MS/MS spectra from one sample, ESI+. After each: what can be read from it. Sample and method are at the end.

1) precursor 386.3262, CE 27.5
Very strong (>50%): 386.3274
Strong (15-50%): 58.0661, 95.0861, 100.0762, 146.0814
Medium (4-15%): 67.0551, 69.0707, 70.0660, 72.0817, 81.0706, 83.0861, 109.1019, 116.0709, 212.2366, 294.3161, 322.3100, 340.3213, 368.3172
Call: The ion is C22H44NO4+. Estimated probability 0.99.
Annotated peaks: m/z 58.0661 C3H8N+; m/z 67.0551 C5H7+; m/z 69.0707 C5H9+; m/z 70.0660 C4H8N+; m/z 72.0817 C4H10N+; m/z 81.0706 C6H9+; m/z 83.0861 C6H11+; m/z 95.0861 C7H11+; m/z 100.0762 C5H10NO+; m/z 109.1019 C8H13+; m/z 116.0709 C5H10NO2+; m/z 146.0814 C6H12NO3+; m/z 212.2366 C14H30N+; m/z 294.3161 C20H40N+; m/z 322.3100 C21H40NO+; m/z 340.3213 C21H42NO2+; m/z 368.3172 C22H42NO3+; m/z 386.3274 C22H44NO4+ (precursor)

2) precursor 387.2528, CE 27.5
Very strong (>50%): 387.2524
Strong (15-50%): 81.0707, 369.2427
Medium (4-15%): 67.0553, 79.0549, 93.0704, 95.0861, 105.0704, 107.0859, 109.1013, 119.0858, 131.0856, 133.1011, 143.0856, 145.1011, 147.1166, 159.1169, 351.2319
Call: The ion is C24H35O4+. Class: Steroids and steroid derivatives. Estimated probability 1.00.
Annotated peaks: m/z 79.0549 C6H7+; m/z 81.0707 C6H9+; m/z 93.0704 C7H9+; m/z 95.0861 C7H11+; m/z 105.0704 C8H9+; m/z 107.0859 C8H11+; m/z 109.1013 C8H13+; m/z 119.0858 C9H11+; m/z 131.0856 C10H11+; m/z 133.1011 C10H13+; m/z 143.0856 C11H11+; m/z 145.1011 C11H13+; m/z 147.1166 C11H15+; m/z 159.1169 C12H15+; m/z 351.2319 C24H31O2+; m/z 369.2427 C24H33O3+; m/z 387.2524 C24H35O4+ (precursor)

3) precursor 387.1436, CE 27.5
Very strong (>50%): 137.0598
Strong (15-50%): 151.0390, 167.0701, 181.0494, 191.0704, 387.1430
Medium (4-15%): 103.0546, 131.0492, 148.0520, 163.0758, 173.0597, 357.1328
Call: The ion is C21H23O7+. Estimated probability 1.00.
Annotated peaks: m/z 103.0546 C8H7+; m/z 131.0492 C9H7O+; m/z 137.0598 C8H9O2+; m/z 151.0390 C8H7O3+; m/z 163.0758 C10H11O2+; m/z 167.0701 C9H11O3+; m/z 173.0597 C11H9O2+; m/z 181.0494 C9H9O4+; m/z 191.0704 C11H11O3+; m/z 357.1328 C20H21O6+; m/z 387.1430 C21H23O7+ (precursor)

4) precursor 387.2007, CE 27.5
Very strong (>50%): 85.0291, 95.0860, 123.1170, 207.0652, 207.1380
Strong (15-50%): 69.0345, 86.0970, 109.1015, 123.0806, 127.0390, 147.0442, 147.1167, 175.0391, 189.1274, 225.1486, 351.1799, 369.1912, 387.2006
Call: Precursor ion composition C19H31O8+; no structure assigned.
Annotated peaks: m/z 69.0345 C4H5O+; m/z 85.0291 C4H5O2+; m/z 95.0860 C7H11+; m/z 109.1015 C8H13+; m/z 123.0806 C8H11O+; m/z 123.1170 C9H15+; m/z 127.0390 C6H7O3+; m/z 147.0442 C9H7O2+; m/z 147.1167 C11H15+; m/z 175.0391 C10H7O3+; m/z 189.1274 C13H17O+; m/z 207.0652 C11H11O4+; m/z 207.1380 C13H19O2+; m/z 225.1486 C13H21O3+; m/z 351.1799 C19H27O6+; m/z 369.1912 C19H29O7+; m/z 387.2006 C19H31O8+ (precursor)

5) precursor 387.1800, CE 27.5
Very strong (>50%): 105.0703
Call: The ion is C22H27O6+. Estimated probability 0.99.
Annotated peaks: m/z 105.0703 C8H9+

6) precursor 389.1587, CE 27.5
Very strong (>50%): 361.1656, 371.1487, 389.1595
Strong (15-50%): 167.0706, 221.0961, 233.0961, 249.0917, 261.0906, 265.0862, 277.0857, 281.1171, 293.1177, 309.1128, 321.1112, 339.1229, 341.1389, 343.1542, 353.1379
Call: Likely formula C21H24O7 ([M+H]+, ion C21H25O7+). Estimated probability 0.80.
Annotated peaks: m/z 167.0706 C9H11O3+; m/z 221.0961 C16H13O+; m/z 261.0906 C18H13O2+; m/z 277.0857 C18H13O3+; m/z 281.1171 C18H17O3+; m/z 293.1177 C19H17O3+; m/z 309.1128 C19H17O4+; m/z 321.1112 C20H17O4+; m/z 339.1229 C20H19O5+; m/z 341.1389 C20H21O5+; m/z 343.1542 C20H23O5+; m/z 353.1379 C21H21O5+; m/z 361.1656 C20H25O6+; m/z 371.1487 C21H23O6+; m/z 389.1595 C21H25O7+ (precursor)

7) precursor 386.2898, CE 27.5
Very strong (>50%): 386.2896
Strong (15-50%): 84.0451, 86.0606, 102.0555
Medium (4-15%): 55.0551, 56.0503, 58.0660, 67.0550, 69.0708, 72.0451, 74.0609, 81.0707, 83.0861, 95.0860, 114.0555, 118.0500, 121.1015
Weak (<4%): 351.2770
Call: The ion is C21H40NO5+. Estimated probability 0.99.
Annotated peaks: m/z 55.0551 C4H7+; m/z 56.0503 C3H6N+; m/z 58.0660 C3H8N+; m/z 67.0550 C5H7+; m/z 69.0708 C5H9+; m/z 72.0451 C3H6NO+; m/z 74.0609 C3H8NO+; m/z 81.0707 C6H9+; m/z 83.0861 C6H11+; m/z 84.0451 C4H6NO+; m/z 86.0606 C4H8NO+; m/z 95.0860 C7H11+; m/z 102.0555 C4H8NO2+; m/z 114.0555 C5H8NO2+; m/z 118.0500 C4H8NO3+; m/z 121.1015 C9H13+; m/z 351.2770 C21H37NO3+•; m/z 386.2896 C21H40NO5+ (precursor)

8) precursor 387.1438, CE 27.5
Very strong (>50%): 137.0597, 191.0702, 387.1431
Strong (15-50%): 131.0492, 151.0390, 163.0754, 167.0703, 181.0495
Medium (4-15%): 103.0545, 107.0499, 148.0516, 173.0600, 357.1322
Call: The ion is C21H23O7+. Estimated probability 1.00.
Annotated peaks: m/z 103.0545 C8H7+; m/z 107.0499 C7H7O+; m/z 131.0492 C9H7O+; m/z 137.0597 C8H9O2+; m/z 151.0390 C8H7O3+; m/z 163.0754 C10H11O2+; m/z 167.0703 C9H11O3+; m/z 173.0600 C11H9O2+; m/z 181.0495 C9H9O4+; m/z 191.0702 C11H11O3+; m/z 357.1322 C20H21O6+; m/z 387.1431 C21H23O7+ (precursor)

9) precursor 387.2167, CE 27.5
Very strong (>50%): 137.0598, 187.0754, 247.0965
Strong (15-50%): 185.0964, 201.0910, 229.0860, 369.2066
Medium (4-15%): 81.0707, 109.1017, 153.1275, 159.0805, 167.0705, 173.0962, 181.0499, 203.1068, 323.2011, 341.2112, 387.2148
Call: The ion is C23H31O5+. Estimated probability 1.00.
Annotated peaks: m/z 81.0707 C6H9+; m/z 109.1017 C8H13+; m/z 137.0598 C8H9O2+; m/z 153.1275 C10H17O+; m/z 159.0805 C11H11O+; m/z 167.0705 C9H11O3+; m/z 173.0962 C12H13O+; m/z 181.0499 C9H9O4+; m/z 185.0964 C13H13O+; m/z 187.0754 C12H11O2+; m/z 201.0910 C13H13O2+; m/z 203.1068 C13H15O2+; m/z 229.0860 C14H13O3+; m/z 247.0965 C14H15O4+; m/z 323.2011 C22H27O2+; m/z 341.2112 C22H29O3+; m/z 369.2066 C23H29O4+; m/z 387.2148 C23H31O5+ (precursor)

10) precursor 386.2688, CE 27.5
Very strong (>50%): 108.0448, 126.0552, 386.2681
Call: The ion is C24H36NO3+. Estimated probability 0.99.
Structure candidates for C24H35NO3 [M+H]+, most likely first: 0.08 CC12CCC(O)CC1CCC1C2CCC2(C)C(O)(c3cccnc3)CCC12O; 0.06 [hydroxy(pyridin-3-yl)methyl] octadeca-9,12,15-trienoate, CCC=CCC=CCC=CCCCCCCCC(=O)OC(O)c1cccnc1; 0.86 not listed
Annotated peaks: m/z 108.0448 C6H6NO+; m/z 126.0552 C6H8NO2+; m/z 386.2681 C24H36NO3+ (precursor)

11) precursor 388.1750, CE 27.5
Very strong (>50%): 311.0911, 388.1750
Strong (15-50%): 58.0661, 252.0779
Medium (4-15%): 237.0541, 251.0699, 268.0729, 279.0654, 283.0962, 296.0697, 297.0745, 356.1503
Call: The ion is C21H26NO6+. Estimated probability 0.99.
Annotated peaks: m/z 58.0661 C3H8N+; m/z 252.0779 C16H12O3+•; m/z 283.0962 C17H15O4+; m/z 311.0911 C18H15O5+; m/z 356.1503 C20H22NO5+; m/z 388.1750 C21H26NO6+ (precursor)

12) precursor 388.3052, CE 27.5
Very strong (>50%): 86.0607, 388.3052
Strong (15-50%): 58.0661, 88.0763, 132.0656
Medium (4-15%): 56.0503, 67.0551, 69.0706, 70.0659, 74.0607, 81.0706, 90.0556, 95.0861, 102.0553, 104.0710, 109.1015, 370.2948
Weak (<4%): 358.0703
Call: Likely formula C21H41NO5 ([M+H]+, ion C21H42NO5+). Estimated probability 0.82.
Annotated peaks: m/z 56.0503 C3H6N+; m/z 58.0661 C3H8N+; m/z 67.0551 C5H7+; m/z 69.0706 C5H9+; m/z 70.0659 C4H8N+; m/z 74.0607 C3H8NO+; m/z 81.0706 C6H9+; m/z 86.0607 C4H8NO+; m/z 88.0763 C4H10NO+; m/z 90.0556 C3H8NO2+; m/z 95.0861 C7H11+; m/z 102.0553 C4H8NO2+; m/z 104.0710 C4H10NO2+; m/z 109.1015 C8H13+; m/z 132.0656 C5H10NO3+; m/z 370.2948 C21H40NO4+; m/z 388.3052 C21H42NO5+ (precursor)

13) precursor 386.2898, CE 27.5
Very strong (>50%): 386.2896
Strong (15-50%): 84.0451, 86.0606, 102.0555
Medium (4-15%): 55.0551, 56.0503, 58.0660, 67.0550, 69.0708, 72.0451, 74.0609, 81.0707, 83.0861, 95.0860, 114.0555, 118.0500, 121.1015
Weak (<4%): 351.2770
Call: The ion is C21H40NO5+. Estimated probability 0.99.
Annotated peaks: m/z 55.0551 C4H7+; m/z 56.0503 C3H6N+; m/z 58.0660 C3H8N+; m/z 67.0550 C5H7+; m/z 69.0708 C5H9+; m/z 72.0451 C3H6NO+; m/z 74.0609 C3H8NO+; m/z 81.0707 C6H9+; m/z 83.0861 C6H11+; m/z 84.0451 C4H6NO+; m/z 86.0606 C4H8NO+; m/z 95.0860 C7H11+; m/z 102.0555 C4H8NO2+; m/z 114.0555 C5H8NO2+; m/z 118.0500 C4H8NO3+; m/z 121.1015 C9H13+; m/z 351.2770 C21H37NO3+•; m/z 386.2896 C21H40NO5+ (precursor)

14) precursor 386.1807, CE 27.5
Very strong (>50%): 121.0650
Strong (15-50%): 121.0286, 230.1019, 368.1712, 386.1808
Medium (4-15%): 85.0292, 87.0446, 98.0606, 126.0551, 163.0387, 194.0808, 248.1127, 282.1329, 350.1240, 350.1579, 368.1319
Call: Best ion formula, uncertain: C18H28NO8+. Estimated probability 0.79.
Annotated peaks: m/z 85.0292 C4H5O2+; m/z 87.0446 C4H7O2+; m/z 98.0606 C5H8NO+; m/z 121.0286 C7H5O2+; m/z 121.0650 C8H9O+; m/z 126.0551 C6H8NO2+; m/z 163.0387 C9H7O3+; m/z 194.0808 C10H12NO3+; m/z 230.1019 C10H16NO5+; m/z 248.1127 C10H18NO6+; m/z 282.1329 C14H20NO5+; m/z 368.1712 C18H26NO7+; m/z 386.1808 C18H28NO8+ (precursor)

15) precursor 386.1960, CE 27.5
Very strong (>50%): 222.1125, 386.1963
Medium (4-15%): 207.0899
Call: The ion is C22H28NO5+. Class: Protoberberine alkaloids and derivatives. Estimated probability 1.00.
Structure candidates for C22H28NO5 [M]+, most likely first: 0.06 COc1cc2c(c(O)c1OC)C1Cc3ccc(OC)c(OC)c3C[N+]1(C)CC2; 0.05 N-Methylthaicanine, COc1cc2c(c(O)c1OC)CC[N+]1(C)Cc3c(ccc(OC)c3OC)CC21; 0.89 not listed
Annotated peaks: m/z 222.1125 C12H16NO3+; m/z 386.1963 C22H28NO5+ (precursor)

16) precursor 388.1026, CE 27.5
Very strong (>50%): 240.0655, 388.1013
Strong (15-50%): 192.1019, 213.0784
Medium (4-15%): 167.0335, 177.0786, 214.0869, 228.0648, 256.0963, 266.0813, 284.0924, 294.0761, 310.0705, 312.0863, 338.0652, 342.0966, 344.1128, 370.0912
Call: Likely formula C19H17NO8 ([M+H]+, ion C19H18NO8+). Estimated probability 0.84.
Structure candidates for C19H17NO8 [M+H]+, most likely first: 0.04 COC(=O)C1=C(C(=O)OC)N(c2cc3c(cc2C(=O)O)OCCO3)C=CC=C1; 0.03 COC(=O)C1=C(C(=O)OC)N(c2ccc(C(=O)OC)cc2C(=O)O)C=CC=C1; 0.03 CON=Cc1c(O)cc(C)c2c1Oc1c(C(=O)O)cc(OC)c(C)c1OC2=O; 0.90 not listed
Annotated peaks: m/z 167.0335 C8H7O4+; m/z 177.0786 C10H11NO2+•; m/z 192.1019 C11H14NO2+; m/z 213.0784 C13H11NO2+•; m/z 214.0869 C13H12NO2+; m/z 228.0648 C13H10NO3+; m/z 240.0655 C14H10NO3+; m/z 256.0963 C15H14NO3+; m/z 266.0813 C16H12NO3+; m/z 284.0924 C16H14NO4+; m/z 294.0761 C17H12NO4+; m/z 310.0705 C17H12NO5+; m/z 312.0863 C17H14NO5+; m/z 338.0652 C18H12NO6+; m/z 342.0966 C18H16NO6+; m/z 344.1128 C18H18NO6+; m/z 370.0912 C19H16NO7+; m/z 388.1013 C19H18NO8+ (precursor)

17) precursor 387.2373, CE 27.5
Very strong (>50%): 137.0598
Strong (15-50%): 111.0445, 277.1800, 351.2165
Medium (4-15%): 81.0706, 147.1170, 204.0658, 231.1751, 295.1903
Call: Likely formula C20H34O7 ([M+H]+, ion C20H35O7+). Estimated probability 0.73.
Structure candidates for C20H34O7 [M+H]+, most likely first: 0.15 CC1=C(C)C(O)(CCCCCCCCCCC(=O)OCC(O)CO)OC1=O (in silico); 0.85 not listed
Annotated peaks: m/z 81.0706 C6H9+; m/z 111.0445 C6H7O2+; m/z 137.0598 C8H9O2+; m/z 147.1170 C11H15+; m/z 277.1800 C17H25O3+; m/z 295.1903 C17H27O4+; m/z 351.2165 C20H31O5+

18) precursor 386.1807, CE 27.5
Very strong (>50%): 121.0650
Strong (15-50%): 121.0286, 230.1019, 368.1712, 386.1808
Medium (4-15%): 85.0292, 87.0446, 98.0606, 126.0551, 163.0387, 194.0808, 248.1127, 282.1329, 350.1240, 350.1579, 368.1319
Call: Best ion formula, uncertain: C18H28NO8+. Estimated probability 0.79.
Annotated peaks: m/z 85.0292 C4H5O2+; m/z 87.0446 C4H7O2+; m/z 98.0606 C5H8NO+; m/z 121.0286 C7H5O2+; m/z 121.0650 C8H9O+; m/z 126.0551 C6H8NO2+; m/z 163.0387 C9H7O3+; m/z 194.0808 C10H12NO3+; m/z 230.1019 C10H16NO5+; m/z 248.1127 C10H18NO6+; m/z 282.1329 C14H20NO5+; m/z 368.1712 C18H26NO7+; m/z 386.1808 C18H28NO8+ (precursor)

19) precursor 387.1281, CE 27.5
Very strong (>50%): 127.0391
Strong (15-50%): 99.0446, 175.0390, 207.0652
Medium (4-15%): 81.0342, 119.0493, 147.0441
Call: Likely formula C17H22O10 ([M+H]+, ion C17H23O10+). Estimated probability 0.86.
Annotated peaks: m/z 81.0342 C5H5O+; m/z 99.0446 C5H7O2+; m/z 119.0493 C8H7O+; m/z 127.0391 C6H7O3+; m/z 147.0441 C9H7O2+; m/z 175.0390 C10H7O3+; m/z 207.0652 C11H11O4+

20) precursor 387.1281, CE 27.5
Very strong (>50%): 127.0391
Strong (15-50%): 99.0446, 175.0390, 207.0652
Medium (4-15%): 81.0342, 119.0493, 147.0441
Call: Likely formula C17H22O10 ([M+H]+, ion C17H23O10+). Estimated probability 0.86.
Annotated peaks: m/z 81.0342 C5H5O+; m/z 99.0446 C5H7O2+; m/z 119.0493 C8H7O+; m/z 127.0391 C6H7O3+; m/z 147.0441 C9H7O2+; m/z 175.0390 C10H7O3+; m/z 207.0652 C11H11O4+

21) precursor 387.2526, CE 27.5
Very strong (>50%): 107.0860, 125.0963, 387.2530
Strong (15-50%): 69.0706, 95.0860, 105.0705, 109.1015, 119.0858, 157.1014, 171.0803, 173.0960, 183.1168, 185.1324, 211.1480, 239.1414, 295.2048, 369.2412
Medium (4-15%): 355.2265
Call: The ion is C24H35O4+. Estimated probability 1.00.
Annotated peaks: m/z 69.0706 C5H9+; m/z 95.0860 C7H11+; m/z 105.0705 C8H9+; m/z 107.0860 C8H11+; m/z 109.1015 C8H13+; m/z 119.0858 C9H11+; m/z 125.0963 C8H13O+; m/z 157.1014 C12H13+; m/z 171.0803 C12H11O+; m/z 173.0960 C12H13O+; m/z 183.1168 C14H15+; m/z 185.1324 C14H17+; m/z 211.1480 C16H19+; m/z 295.2048 C21H27O+; m/z 355.2265 C23H31O3+; m/z 369.2412 C24H33O3+; m/z 387.2530 C24H35O4+ (precursor)

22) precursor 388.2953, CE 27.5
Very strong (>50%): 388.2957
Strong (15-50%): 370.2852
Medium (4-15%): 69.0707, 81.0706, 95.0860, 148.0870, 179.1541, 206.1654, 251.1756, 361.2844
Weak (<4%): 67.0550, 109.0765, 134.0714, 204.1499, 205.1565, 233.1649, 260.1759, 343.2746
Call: Best ion formula, uncertain: C23H38N3O2+. Estimated probability 0.84.
Annotated peaks: m/z 67.0550 C5H7+; m/z 69.0707 C5H9+; m/z 81.0706 C6H9+; m/z 95.0860 C7H11+; m/z 109.0765 C6H9N2+; m/z 134.0714 C7H8N3+; m/z 148.0870 C8H10N3+; m/z 179.1541 C11H19N2+; m/z 204.1499 C12H18N3+; m/z 206.1654 C12H20N3+; m/z 233.1649 C14H21N2O+; m/z 251.1756 C14H23N2O2+; m/z 260.1759 C15H22N3O+; m/z 343.2746 C22H35N2O+; m/z 361.2844 C22H37N2O2+; m/z 370.2852 C23H36N3O+; m/z 388.2957 C23H38N3O2+ (precursor)

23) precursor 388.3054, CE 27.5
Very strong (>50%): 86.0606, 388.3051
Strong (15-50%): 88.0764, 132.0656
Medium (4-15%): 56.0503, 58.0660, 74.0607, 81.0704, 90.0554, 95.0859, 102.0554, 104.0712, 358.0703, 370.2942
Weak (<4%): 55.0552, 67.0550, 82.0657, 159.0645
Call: Likely formula C21H41NO5 ([M+H]+, ion C21H42NO5+). Estimated probability 0.81.
Annotated peaks: m/z 55.0552 C4H7+; m/z 56.0503 C3H6N+; m/z 58.0660 C3H8N+; m/z 67.0550 C5H7+; m/z 74.0607 C3H8NO+; m/z 81.0704 C6H9+; m/z 82.0657 C5H8N+; m/z 86.0606 C4H8NO+; m/z 88.0764 C4H10NO+; m/z 90.0554 C3H8NO2+; m/z 95.0859 C7H11+; m/z 102.0554 C4H8NO2+; m/z 104.0712 C4H10NO2+; m/z 132.0656 C5H10NO3+; m/z 159.0645 C7H11O4+; m/z 370.2942 C21H40NO4+; m/z 388.3051 C21H42NO5+ (precursor)

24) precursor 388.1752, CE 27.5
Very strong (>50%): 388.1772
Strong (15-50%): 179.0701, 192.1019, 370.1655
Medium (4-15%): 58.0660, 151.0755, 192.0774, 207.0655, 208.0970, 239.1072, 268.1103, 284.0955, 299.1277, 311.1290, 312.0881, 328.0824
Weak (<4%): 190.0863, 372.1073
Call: Likely formula C21H25NO6 ([M+H]+, ion C21H26NO6+). Estimated probability 0.97.
Annotated peaks: m/z 58.0660 C3H8N+; m/z 151.0755 C9H11O2+; m/z 179.0701 C10H11O3+; m/z 190.0863 C11H12NO2+; m/z 192.0774 C11H12O3+•; m/z 192.1019 C11H14NO2+; m/z 207.0655 C11H11O4+; m/z 208.0970 C11H14NO3+; m/z 239.1072 C16H15O2+; m/z 268.1103 C17H16O3+•; m/z 299.1277 C18H19O4+; m/z 311.1290 C19H19O4+; m/z 370.1655 C21H24NO5+; m/z 388.1772 C21H26NO6+ (precursor)

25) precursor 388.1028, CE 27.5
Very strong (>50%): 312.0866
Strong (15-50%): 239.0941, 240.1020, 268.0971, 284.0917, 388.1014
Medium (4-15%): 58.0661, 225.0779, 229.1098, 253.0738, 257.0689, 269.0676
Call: The ion is C19H18NO8+. Estimated probability 0.94.
Annotated peaks: m/z 58.0661 C3H8N+; m/z 239.0941 C15H13NO2+•; m/z 240.1020 C15H14NO2+; m/z 268.0971 C16H14NO3+; m/z 284.0917 C16H14NO4+; m/z 312.0866 C17H14NO5+; m/z 388.1014 C19H18NO8+ (precursor)

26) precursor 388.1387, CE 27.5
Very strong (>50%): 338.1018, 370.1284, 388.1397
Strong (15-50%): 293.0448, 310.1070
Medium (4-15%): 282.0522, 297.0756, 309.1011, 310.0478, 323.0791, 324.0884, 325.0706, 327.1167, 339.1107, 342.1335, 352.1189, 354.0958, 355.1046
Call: Likely formula C20H21NO7 ([M+H]+, ion C20H22NO7+). Estimated probability 0.84.
Annotated peaks: m/z 293.0448 C17H9O5+; m/z 297.0756 C17H13O5+; m/z 310.1070 C18H16NO4+; m/z 325.0706 C18H13O6+; m/z 338.1018 C19H16NO5+; m/z 339.1107 C19H17NO5+•; m/z 342.1335 C19H20NO5+; m/z 352.1189 C20H18NO5+; m/z 355.1046 C19H17NO6+•; m/z 370.1284 C20H20NO6+; m/z 388.1397 C20H22NO7+ (precursor)

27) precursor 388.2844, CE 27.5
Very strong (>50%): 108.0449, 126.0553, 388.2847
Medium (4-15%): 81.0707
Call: Best ion formula, uncertain: C24H38NO3+. Estimated probability 0.83.
Annotated peaks: m/z 81.0707 C6H9+; m/z 108.0449 C6H6NO+; m/z 126.0553 C6H8NO2+; m/z 388.2847 C24H38NO3+ (precursor)

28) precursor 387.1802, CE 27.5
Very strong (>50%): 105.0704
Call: The ion is C22H27O6+. Estimated probability 0.99.
Annotated peaks: m/z 105.0704 C8H9+

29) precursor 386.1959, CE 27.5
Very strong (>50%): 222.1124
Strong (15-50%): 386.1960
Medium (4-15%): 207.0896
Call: The ion is C22H28NO5+. Class: Protoberberine alkaloids and derivatives. Estimated probability 1.00.
Structure candidates for C22H28NO5 [M]+, most likely first: 0.06 COc1cc2c(c(O)c1OC)C1Cc3ccc(OC)c(OC)c3C[N+]1(C)CC2; 0.05 N-Methylthaicanine, COc1cc2c(c(O)c1OC)CC[N+]1(C)Cc3c(ccc(OC)c3OC)CC21; 0.89 not listed
Annotated peaks: m/z 222.1124 C12H16NO3+; m/z 386.1960 C22H28NO5+ (precursor)

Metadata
Organism listed for the study: Coptis chinensis
MS platform: Q Exactive
Title: Reference metabolome of Coptis chinensis, several tissues, redundant spectra removed
